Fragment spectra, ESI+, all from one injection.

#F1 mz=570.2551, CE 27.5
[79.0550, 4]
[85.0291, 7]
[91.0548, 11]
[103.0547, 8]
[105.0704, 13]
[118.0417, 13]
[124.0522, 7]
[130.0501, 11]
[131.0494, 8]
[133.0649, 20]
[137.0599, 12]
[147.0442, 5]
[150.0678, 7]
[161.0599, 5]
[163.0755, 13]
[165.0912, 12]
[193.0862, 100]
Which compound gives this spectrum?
C27H40NO12+; most likely C27H36O12 as [M+NH4]+. No structure assigned.
Assigned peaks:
79.0550 C6H7+
85.0291 C4H5O2+
91.0548 C7H7+
103.0547 C8H7+
105.0704 C8H9+
118.0417 C8H6O+•
131.0494 C9H7O+
133.0649 C9H9O+
137.0599 C8H9O2+
147.0442 C9H7O2+
161.0599 C10H9O2+
163.0755 C10H11O2+
165.0912 C10H13O2+
193.0862 C11H13O3+

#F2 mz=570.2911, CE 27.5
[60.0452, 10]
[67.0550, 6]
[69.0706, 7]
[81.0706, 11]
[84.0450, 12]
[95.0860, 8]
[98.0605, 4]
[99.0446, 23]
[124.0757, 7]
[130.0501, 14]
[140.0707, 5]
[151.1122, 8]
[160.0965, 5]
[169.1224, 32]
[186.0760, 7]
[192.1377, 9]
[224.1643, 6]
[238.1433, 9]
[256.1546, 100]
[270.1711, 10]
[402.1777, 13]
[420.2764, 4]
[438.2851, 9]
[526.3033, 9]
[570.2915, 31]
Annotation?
Best ion formula, uncertain: C28H44NO11+.
Assigned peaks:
60.0452 C2H6NO+
67.0550 C5H7+
69.0706 C5H9+
81.0706 C6H9+
84.0450 C4H6NO+
95.0860 C7H11+
98.0605 C5H8NO+
99.0446 C5H7O2+
124.0757 C7H10NO+
130.0501 C5H8NO3+
140.0707 C7H10NO2+
151.1122 C10H15O+
160.0965 C7H14NO3+
169.1224 C10H17O2+
186.0760 C8H12NO4+
224.1643 C13H22NO2+
256.1546 C13H22NO4+
270.1711 C14H24NO4+
402.1777 C18H28NO9+ (loss of C10H16O2)
420.2764 C24H38NO5+ (loss of C4H6O6)
438.2851 C24H40NO6+ (loss of C4H4O5)
526.3033 C27H44NO9+ (loss of CO2)
570.2915 C28H44NO11+ precursor

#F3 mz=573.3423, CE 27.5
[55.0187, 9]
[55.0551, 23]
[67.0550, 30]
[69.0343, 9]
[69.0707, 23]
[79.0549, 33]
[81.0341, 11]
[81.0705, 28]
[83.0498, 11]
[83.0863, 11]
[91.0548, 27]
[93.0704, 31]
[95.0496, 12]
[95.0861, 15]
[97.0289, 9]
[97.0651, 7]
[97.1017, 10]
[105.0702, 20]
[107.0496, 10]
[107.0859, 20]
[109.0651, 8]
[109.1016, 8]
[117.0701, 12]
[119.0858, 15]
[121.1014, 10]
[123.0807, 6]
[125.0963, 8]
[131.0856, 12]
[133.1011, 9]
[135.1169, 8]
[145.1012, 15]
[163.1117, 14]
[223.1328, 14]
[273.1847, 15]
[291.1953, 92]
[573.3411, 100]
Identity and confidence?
Ion C33H49O8+; neutral C33H48O8, RDBE 10; structure open.
Assigned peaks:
55.0187 C3H3O+
55.0551 C4H7+
67.0550 C5H7+
69.0343 C4H5O+
69.0707 C5H9+
79.0549 C6H7+
81.0341 C5H5O+
81.0705 C6H9+
83.0498 C5H7O+
83.0863 C6H11+
91.0548 C7H7+
93.0704 C7H9+
95.0496 C6H7O+
95.0861 C7H11+
97.0289 C5H5O2+
97.0651 C6H9O+
97.1017 C7H13+
105.0702 C8H9+
107.0496 C7H7O+
107.0859 C8H11+
109.0651 C7H9O+
109.1016 C8H13+
117.0701 C9H9+
119.0858 C9H11+
121.1014 C9H13+
123.0807 C8H11O+
125.0963 C8H13O+
131.0856 C10H11+
133.1011 C10H13+
135.1169 C10H15+
145.1012 C11H13+
163.1117 C11H15O+
223.1328 C13H19O3+
273.1847 C18H25O2+
291.1953 C18H27O3+
573.3411 C33H49O8+ precursor

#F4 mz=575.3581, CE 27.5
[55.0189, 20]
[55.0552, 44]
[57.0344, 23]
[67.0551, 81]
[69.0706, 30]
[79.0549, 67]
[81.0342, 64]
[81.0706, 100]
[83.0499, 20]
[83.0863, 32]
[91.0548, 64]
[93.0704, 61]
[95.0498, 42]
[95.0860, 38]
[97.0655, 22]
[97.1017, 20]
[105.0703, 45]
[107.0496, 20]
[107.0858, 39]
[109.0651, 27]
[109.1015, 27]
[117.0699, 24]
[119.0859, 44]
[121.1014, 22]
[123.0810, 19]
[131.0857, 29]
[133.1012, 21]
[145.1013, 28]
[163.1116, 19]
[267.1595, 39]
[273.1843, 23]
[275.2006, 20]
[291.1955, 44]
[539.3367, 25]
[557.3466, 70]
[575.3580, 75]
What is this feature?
Ion formula C33H51O8+; adduct and structure open.
Assigned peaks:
55.0189 C3H3O+
55.0552 C4H7+
57.0344 C3H5O+
67.0551 C5H7+
69.0706 C5H9+
79.0549 C6H7+
81.0342 C5H5O+
81.0706 C6H9+
83.0499 C5H7O+
83.0863 C6H11+
91.0548 C7H7+
93.0704 C7H9+
95.0498 C6H7O+
95.0860 C7H11+
97.0655 C6H9O+
97.1017 C7H13+
105.0703 C8H9+
107.0496 C7H7O+
107.0858 C8H11+
109.0651 C7H9O+
109.1015 C8H13+
117.0699 C9H9+
119.0859 C9H11+
121.1014 C9H13+
123.0810 C8H11O+
131.0857 C10H11+
133.1012 C10H13+
145.1013 C11H13+
163.1116 C11H15O+
267.1595 C15H23O4+
275.2006 C18H27O2+
291.1955 C18H27O3+
539.3367 C33H47O6+ (loss of 2 H2O)
557.3466 C33H49O7+ (loss of H2O)
575.3580 C33H51O8+ precursor

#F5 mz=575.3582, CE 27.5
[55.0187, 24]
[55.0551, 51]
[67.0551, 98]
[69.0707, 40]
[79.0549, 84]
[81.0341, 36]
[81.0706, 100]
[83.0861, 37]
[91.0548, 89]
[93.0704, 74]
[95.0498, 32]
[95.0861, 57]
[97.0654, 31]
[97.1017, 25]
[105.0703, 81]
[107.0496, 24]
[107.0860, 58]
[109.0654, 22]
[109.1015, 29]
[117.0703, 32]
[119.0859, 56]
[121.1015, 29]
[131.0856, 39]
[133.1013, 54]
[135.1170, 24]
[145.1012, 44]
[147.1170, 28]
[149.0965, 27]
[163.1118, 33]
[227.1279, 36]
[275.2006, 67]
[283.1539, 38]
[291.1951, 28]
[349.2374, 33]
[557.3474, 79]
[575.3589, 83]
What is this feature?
Ion formula C33H51O8+; adduct and structure open.
Assigned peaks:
55.0187 C3H3O+
55.0551 C4H7+
67.0551 C5H7+
69.0707 C5H9+
79.0549 C6H7+
81.0341 C5H5O+
81.0706 C6H9+
83.0861 C6H11+
91.0548 C7H7+
93.0704 C7H9+
95.0498 C6H7O+
95.0861 C7H11+
97.0654 C6H9O+
97.1017 C7H13+
105.0703 C8H9+
107.0496 C7H7O+
107.0860 C8H11+
109.0654 C7H9O+
109.1015 C8H13+
117.0703 C9H9+
119.0859 C9H11+
121.1015 C9H13+
131.0856 C10H11+
133.1013 C10H13+
135.1170 C10H15+
145.1012 C11H13+
147.1170 C11H15+
149.0965 C10H13O+
163.1118 C11H15O+
227.1279 C12H19O4+
275.2006 C18H27O2+
283.1539 C15H23O5+
291.1951 C18H27O3+
349.2374 C21H33O4+
557.3474 C33H49O7+ (loss of H2O)
575.3589 C33H51O8+ precursor

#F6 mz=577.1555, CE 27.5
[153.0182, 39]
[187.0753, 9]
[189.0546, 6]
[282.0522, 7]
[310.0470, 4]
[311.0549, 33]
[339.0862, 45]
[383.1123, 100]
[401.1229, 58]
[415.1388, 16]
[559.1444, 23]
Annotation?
C27H29O14+; most likely C27H28O14 as [M+H]+. No structure assigned.
Assigned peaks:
153.0182 C7H5O4+
187.0753 C12H11O2+
189.0546 C11H9O3+
311.0549 C17H11O6+
339.0862 C19H15O6+
383.1123 C21H19O7+ (loss of C6H10O7)
401.1229 C21H21O8+ (loss of C6H8O6)
415.1388 C22H23O8+ (loss of C5H6O6)
559.1444 C27H27O13+ (loss of H2O)

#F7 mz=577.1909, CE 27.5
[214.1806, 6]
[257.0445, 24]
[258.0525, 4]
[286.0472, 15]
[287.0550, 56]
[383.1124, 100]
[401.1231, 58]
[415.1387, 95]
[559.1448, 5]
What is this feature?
Ion formula C28H33O13+; adduct and structure open. Likely class: Flavonoids.
Assigned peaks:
257.0445 C14H9O5+
286.0472 C15H10O6+•
287.0550 C15H11O6+
383.1124 C21H19O7+ (loss of C7H14O6)
401.1231 C21H21O8+ (loss of C7H12O5)
415.1387 C22H23O8+ (loss of C6H10O5)

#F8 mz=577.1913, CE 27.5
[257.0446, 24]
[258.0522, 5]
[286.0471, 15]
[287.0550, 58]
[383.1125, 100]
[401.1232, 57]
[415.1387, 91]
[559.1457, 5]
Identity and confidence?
Ion formula C28H33O13+; adduct and structure open. Likely class: Flavonoids.
Assigned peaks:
257.0446 C14H9O5+
286.0471 C15H10O6+•
287.0550 C15H11O6+
383.1125 C21H19O7+ (loss of C7H14O6)
401.1232 C21H21O8+ (loss of C7H12O5)
415.1387 C22H23O8+ (loss of C6H10O5)

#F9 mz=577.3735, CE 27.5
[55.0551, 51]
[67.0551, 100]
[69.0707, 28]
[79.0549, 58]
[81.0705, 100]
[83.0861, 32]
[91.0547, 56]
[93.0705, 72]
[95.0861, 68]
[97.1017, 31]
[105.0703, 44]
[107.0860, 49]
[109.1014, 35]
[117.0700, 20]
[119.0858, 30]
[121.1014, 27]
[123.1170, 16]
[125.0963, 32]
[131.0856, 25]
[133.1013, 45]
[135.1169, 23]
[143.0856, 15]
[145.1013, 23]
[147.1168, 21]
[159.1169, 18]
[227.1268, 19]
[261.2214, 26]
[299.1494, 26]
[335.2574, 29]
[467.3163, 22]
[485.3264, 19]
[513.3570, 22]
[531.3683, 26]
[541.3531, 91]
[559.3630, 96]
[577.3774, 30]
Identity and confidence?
Ion formula C33H53O8+; adduct and structure open.
Assigned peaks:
55.0551 C4H7+
67.0551 C5H7+
69.0707 C5H9+
79.0549 C6H7+
81.0705 C6H9+
83.0861 C6H11+
91.0547 C7H7+
93.0705 C7H9+
95.0861 C7H11+
97.1017 C7H13+
105.0703 C8H9+
107.0860 C8H11+
109.1014 C8H13+
117.0700 C9H9+
119.0858 C9H11+
121.1014 C9H13+
123.1170 C9H15+
125.0963 C8H13O+
131.0856 C10H11+
133.1013 C10H13+
135.1169 C10H15+
143.0856 C11H11+
145.1013 C11H13+
147.1168 C11H15+
159.1169 C12H15+
261.2214 C18H29O+
299.1494 C15H23O6+
467.3163 C30H43O4+ (loss of C3H10O4)
485.3264 C30H45O5+ (loss of C3H8O3)
513.3570 C32H49O5+ (loss of CH2O2 + H2O)
531.3683 C32H51O6+ (loss of CH2O2)
541.3531 C33H49O6+ (loss of 2 H2O)
559.3630 C33H51O7+ (loss of H2O)
577.3774 C33H53O8+ precursor

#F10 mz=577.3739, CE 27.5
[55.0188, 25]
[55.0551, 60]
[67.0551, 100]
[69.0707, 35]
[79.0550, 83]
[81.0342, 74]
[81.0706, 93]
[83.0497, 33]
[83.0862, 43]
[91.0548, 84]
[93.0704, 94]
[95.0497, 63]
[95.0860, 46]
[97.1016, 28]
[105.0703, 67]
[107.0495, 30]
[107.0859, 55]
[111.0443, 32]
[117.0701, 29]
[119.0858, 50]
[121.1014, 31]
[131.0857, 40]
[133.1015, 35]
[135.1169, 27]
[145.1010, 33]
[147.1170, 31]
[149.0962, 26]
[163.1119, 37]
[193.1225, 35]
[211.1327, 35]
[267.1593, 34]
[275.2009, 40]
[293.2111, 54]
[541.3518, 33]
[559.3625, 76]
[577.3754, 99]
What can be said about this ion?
Ion formula C33H53O8+; adduct and structure open.
Assigned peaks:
55.0188 C3H3O+
55.0551 C4H7+
67.0551 C5H7+
69.0707 C5H9+
79.0550 C6H7+
81.0342 C5H5O+
81.0706 C6H9+
83.0497 C5H7O+
83.0862 C6H11+
91.0548 C7H7+
93.0704 C7H9+
95.0497 C6H7O+
95.0860 C7H11+
97.1016 C7H13+
105.0703 C8H9+
107.0495 C7H7O+
107.0859 C8H11+
111.0443 C6H7O2+
117.0701 C9H9+
119.0858 C9H11+
121.1014 C9H13+
131.0857 C10H11+
133.1015 C10H13+
135.1169 C10H15+
145.1010 C11H13+
147.1170 C11H15+
149.0962 C10H13O+
163.1119 C11H15O+
193.1225 C12H17O2+
211.1327 C12H19O3+
267.1593 C15H23O4+
275.2009 C18H27O2+
293.2111 C18H29O3+
541.3518 C33H49O6+ (loss of 2 H2O)
559.3625 C33H51O7+ (loss of H2O)
577.3754 C33H53O8+ precursor

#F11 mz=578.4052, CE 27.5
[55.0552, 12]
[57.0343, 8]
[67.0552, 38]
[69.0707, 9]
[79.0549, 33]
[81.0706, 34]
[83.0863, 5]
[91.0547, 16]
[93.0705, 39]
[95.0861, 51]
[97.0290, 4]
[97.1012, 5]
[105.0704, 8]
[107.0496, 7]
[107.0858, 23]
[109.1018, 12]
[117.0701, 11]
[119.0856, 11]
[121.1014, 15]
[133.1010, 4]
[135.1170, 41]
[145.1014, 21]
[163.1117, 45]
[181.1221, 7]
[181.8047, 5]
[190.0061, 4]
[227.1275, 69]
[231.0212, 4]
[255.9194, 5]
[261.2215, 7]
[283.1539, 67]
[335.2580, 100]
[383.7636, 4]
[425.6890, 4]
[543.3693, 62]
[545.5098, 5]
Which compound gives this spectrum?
C33H56NO7+; most likely C33H52O7 as [M+NH4]+. No structure assigned.
Assigned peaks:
55.0552 C4H7+
57.0343 C3H5O+
67.0552 C5H7+
69.0707 C5H9+
79.0549 C6H7+
81.0706 C6H9+
83.0863 C6H11+
91.0547 C7H7+
93.0705 C7H9+
95.0861 C7H11+
97.0290 C5H5O2+
97.1012 C7H13+
105.0704 C8H9+
107.0496 C7H7O+
107.0858 C8H11+
109.1018 C8H13+
117.0701 C9H9+
119.0856 C9H11+
121.1014 C9H13+
133.1010 C10H13+
135.1170 C10H15+
145.1014 C11H13+
163.1117 C11H15O+
181.1221 C11H17O2+
227.1275 C12H19O4+
261.2215 C18H29O+
283.1539 C15H23O5+
335.2580 C21H35O3+
543.3693 C33H51O6+ (loss of H2O + NH3)

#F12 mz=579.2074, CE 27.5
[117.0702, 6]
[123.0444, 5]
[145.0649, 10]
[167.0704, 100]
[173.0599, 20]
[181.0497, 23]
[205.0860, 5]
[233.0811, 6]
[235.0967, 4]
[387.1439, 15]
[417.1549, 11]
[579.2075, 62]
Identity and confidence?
Ion formula C28H35O13+; adduct and structure open. Likely class: Lignan glycosides.
Assigned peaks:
117.0702 C9H9+
123.0444 C7H7O2+
145.0649 C10H9O+
167.0704 C9H11O3+
173.0599 C11H9O2+
181.0497 C9H9O4+
205.0860 C12H13O3+
233.0811 C13H13O4+
235.0967 C13H15O4+
387.1439 C21H23O7+ (loss of C7H12O6)
417.1549 C22H25O8+ (loss of C6H10O5)
579.2075 C28H35O13+ precursor

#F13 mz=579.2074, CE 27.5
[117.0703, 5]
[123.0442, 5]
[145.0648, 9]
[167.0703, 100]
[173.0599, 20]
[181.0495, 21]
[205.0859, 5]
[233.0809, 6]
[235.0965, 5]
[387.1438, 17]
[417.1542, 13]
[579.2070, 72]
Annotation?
Ion formula C28H35O13+; adduct and structure open.
Assigned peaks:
117.0703 C9H9+
123.0442 C7H7O2+
145.0648 C10H9O+
167.0703 C9H11O3+
173.0599 C11H9O2+
181.0495 C9H9O4+
205.0859 C12H13O3+
233.0809 C13H13O4+
235.0965 C13H15O4+
387.1438 C21H23O7+ (loss of C7H12O6)
417.1542 C22H25O8+ (loss of C6H10O5)
579.2070 C28H35O13+ precursor

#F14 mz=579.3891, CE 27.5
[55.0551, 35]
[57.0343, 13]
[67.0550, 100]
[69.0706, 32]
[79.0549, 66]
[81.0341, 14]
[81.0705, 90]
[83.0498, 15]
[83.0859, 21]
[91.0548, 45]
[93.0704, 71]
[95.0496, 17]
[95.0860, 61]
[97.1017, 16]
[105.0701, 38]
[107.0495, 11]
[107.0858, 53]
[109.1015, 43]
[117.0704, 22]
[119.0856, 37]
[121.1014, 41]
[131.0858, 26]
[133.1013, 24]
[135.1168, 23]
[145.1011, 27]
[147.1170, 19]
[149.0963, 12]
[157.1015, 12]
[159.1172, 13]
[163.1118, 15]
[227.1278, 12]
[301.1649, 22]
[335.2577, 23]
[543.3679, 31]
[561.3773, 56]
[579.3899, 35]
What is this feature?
Ion formula C33H55O8+; adduct and structure open.
Assigned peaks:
55.0551 C4H7+
57.0343 C3H5O+
67.0550 C5H7+
69.0706 C5H9+
79.0549 C6H7+
81.0341 C5H5O+
81.0705 C6H9+
83.0498 C5H7O+
83.0859 C6H11+
91.0548 C7H7+
93.0704 C7H9+
95.0496 C6H7O+
95.0860 C7H11+
97.1017 C7H13+
105.0701 C8H9+
107.0495 C7H7O+
107.0858 C8H11+
109.1015 C8H13+
117.0704 C9H9+
119.0856 C9H11+
121.1014 C9H13+
131.0858 C10H11+
133.1013 C10H13+
135.1168 C10H15+
145.1011 C11H13+
147.1170 C11H15+
149.0963 C10H13O+
157.1015 C12H13+
159.1172 C12H15+
163.1118 C11H15O+
227.1278 C12H19O4+
301.1649 C15H25O6+
335.2577 C21H35O3+
543.3679 C33H51O6+ (loss of 2 H2O)
579.3899 C33H55O8+ precursor

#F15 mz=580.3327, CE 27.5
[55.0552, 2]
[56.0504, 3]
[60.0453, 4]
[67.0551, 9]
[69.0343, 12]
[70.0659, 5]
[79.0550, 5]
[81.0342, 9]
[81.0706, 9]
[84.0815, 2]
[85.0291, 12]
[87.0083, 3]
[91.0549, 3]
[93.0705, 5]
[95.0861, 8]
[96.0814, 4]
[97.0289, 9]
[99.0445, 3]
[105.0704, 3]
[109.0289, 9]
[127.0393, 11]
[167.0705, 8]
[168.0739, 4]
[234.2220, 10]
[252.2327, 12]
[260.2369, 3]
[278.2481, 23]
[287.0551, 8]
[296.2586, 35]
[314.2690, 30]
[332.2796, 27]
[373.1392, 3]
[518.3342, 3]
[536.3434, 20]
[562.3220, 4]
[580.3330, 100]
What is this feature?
C27H50NO12+; most likely C27H49NO12 as [M+H]+. No structure assigned.
Assigned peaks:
55.0552 C4H7+
56.0504 C3H6N+
60.0453 C2H6NO+
67.0551 C5H7+
69.0343 C4H5O+
70.0659 C4H8N+
79.0550 C6H7+
81.0342 C5H5O+
81.0706 C6H9+
84.0815 C5H10N+
85.0291 C4H5O2+
87.0083 C3H3O3+
91.0549 C7H7+
93.0705 C7H9+
95.0861 C7H11+
96.0814 C6H10N+
97.0289 C5H5O2+
99.0445 C5H7O2+
105.0704 C8H9+
109.0289 C6H5O2+
127.0393 C6H7O3+
167.0705 C9H11O3+
234.2220 C16H28N+
252.2327 C16H30NO+
260.2369 C18H30N+
278.2481 C18H32NO+
287.0551 C15H11O6+
296.2586 C18H34NO2+
314.2690 C18H36NO3+
332.2796 C18H38NO4+
518.3342 C26H48NO9+ (loss of CH2O3)
536.3434 C26H50NO10+ (loss of CO2)
562.3220 C27H48NO11+ (loss of H2O)
580.3330 C27H50NO12+ precursor

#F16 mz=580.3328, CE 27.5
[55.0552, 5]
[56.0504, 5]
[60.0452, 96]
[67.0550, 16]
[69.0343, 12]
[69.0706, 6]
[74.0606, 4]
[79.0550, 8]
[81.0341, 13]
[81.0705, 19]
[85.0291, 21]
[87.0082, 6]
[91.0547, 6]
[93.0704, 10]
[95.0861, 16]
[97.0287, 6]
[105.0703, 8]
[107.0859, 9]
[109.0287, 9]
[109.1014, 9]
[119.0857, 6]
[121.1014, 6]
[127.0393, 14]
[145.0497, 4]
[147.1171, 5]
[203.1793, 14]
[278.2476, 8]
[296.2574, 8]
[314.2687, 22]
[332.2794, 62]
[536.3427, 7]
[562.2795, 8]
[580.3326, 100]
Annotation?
C27H50NO12+; most likely C27H49NO12 as [M+H]+. No structure assigned.
Assigned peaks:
55.0552 C4H7+
56.0504 C3H6N+
60.0452 C2H6NO+
67.0550 C5H7+
69.0343 C4H5O+
69.0706 C5H9+
74.0606 C3H8NO+
79.0550 C6H7+
81.0341 C5H5O+
81.0705 C6H9+
85.0291 C4H5O2+
87.0082 C3H3O3+
91.0547 C7H7+
93.0704 C7H9+
95.0861 C7H11+
97.0287 C5H5O2+
105.0703 C8H9+
107.0859 C8H11+
109.0287 C6H5O2+
109.1014 C8H13+
119.0857 C9H11+
121.1014 C9H13+
127.0393 C6H7O3+
145.0497 C6H9O4+
147.1171 C11H15+
203.1793 C15H23+
278.2476 C18H32NO+
314.2687 C18H36NO3+
332.2794 C18H38NO4+
536.3427 C26H50NO10+ (loss of CO2)
580.3326 C27H50NO12+ precursor

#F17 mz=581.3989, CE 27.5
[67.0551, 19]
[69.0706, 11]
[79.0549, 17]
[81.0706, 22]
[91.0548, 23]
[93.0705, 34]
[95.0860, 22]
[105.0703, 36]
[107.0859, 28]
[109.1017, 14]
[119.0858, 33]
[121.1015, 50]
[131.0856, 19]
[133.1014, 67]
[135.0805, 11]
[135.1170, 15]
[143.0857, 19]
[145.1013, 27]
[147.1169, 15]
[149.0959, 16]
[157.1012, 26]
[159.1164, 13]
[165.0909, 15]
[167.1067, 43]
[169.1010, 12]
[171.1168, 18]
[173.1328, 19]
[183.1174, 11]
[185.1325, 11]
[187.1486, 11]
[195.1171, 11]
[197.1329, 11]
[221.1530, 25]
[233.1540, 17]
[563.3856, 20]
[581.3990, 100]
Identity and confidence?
C40H53O3+; most likely C40H52O3 as [M+H]+. No structure assigned.
Assigned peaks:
67.0551 C5H7+
69.0706 C5H9+
79.0549 C6H7+
81.0706 C6H9+
91.0548 C7H7+
93.0705 C7H9+
95.0860 C7H11+
105.0703 C8H9+
107.0859 C8H11+
109.1017 C8H13+
119.0858 C9H11+
121.1015 C9H13+
131.0856 C10H11+
133.1014 C10H13+
135.0805 C9H11O+
135.1170 C10H15+
143.0857 C11H11+
145.1013 C11H13+
147.1169 C11H15+
149.0959 C10H13O+
157.1012 C12H13+
159.1164 C12H15+
165.0909 C10H13O2+
167.1067 C10H15O2+
169.1010 C13H13+
171.1168 C13H15+
173.1328 C13H17+
183.1174 C14H15+
185.1325 C14H17+
187.1486 C14H19+
195.1171 C15H15+
197.1329 C15H17+
233.1540 C15H21O2+
581.3990 C40H53O3+ precursor

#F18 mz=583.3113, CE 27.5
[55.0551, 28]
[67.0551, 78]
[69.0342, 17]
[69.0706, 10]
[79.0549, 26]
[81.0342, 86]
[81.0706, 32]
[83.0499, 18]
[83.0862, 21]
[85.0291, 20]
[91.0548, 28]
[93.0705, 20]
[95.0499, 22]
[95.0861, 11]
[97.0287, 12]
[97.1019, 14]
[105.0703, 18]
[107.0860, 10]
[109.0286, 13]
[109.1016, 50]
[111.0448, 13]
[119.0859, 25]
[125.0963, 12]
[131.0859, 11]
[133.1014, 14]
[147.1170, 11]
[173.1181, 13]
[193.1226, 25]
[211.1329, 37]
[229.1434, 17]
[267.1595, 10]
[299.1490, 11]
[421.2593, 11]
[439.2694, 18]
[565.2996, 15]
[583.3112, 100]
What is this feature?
Ion formula C30H47O11+; adduct and structure open.
Assigned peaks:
55.0551 C4H7+
67.0551 C5H7+
69.0342 C4H5O+
69.0706 C5H9+
79.0549 C6H7+
81.0342 C5H5O+
81.0706 C6H9+
83.0499 C5H7O+
83.0862 C6H11+
85.0291 C4H5O2+
91.0548 C7H7+
93.0705 C7H9+
95.0499 C6H7O+
95.0861 C7H11+
97.0287 C5H5O2+
97.1019 C7H13+
105.0703 C8H9+
107.0860 C8H11+
109.0286 C6H5O2+
109.1016 C8H13+
111.0448 C6H7O2+
119.0859 C9H11+
125.0963 C8H13O+
131.0859 C10H11+
133.1014 C10H13+
147.1170 C11H15+
173.1181 C9H17O3+
193.1226 C12H17O2+
211.1329 C12H19O3+
229.1434 C12H21O4+
267.1595 C15H23O4+
299.1490 C15H23O6+
421.2593 C24H37O6+ (loss of C6H10O5)
439.2694 C24H39O7+ (loss of C6H8O4)
583.3112 C30H47O11+ precursor

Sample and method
Source given for the study: Causonis japonica
MS platform: Q Exactive
Data set: Reference metabolome of Causonis japonica, several tissues, redundant spectra removed
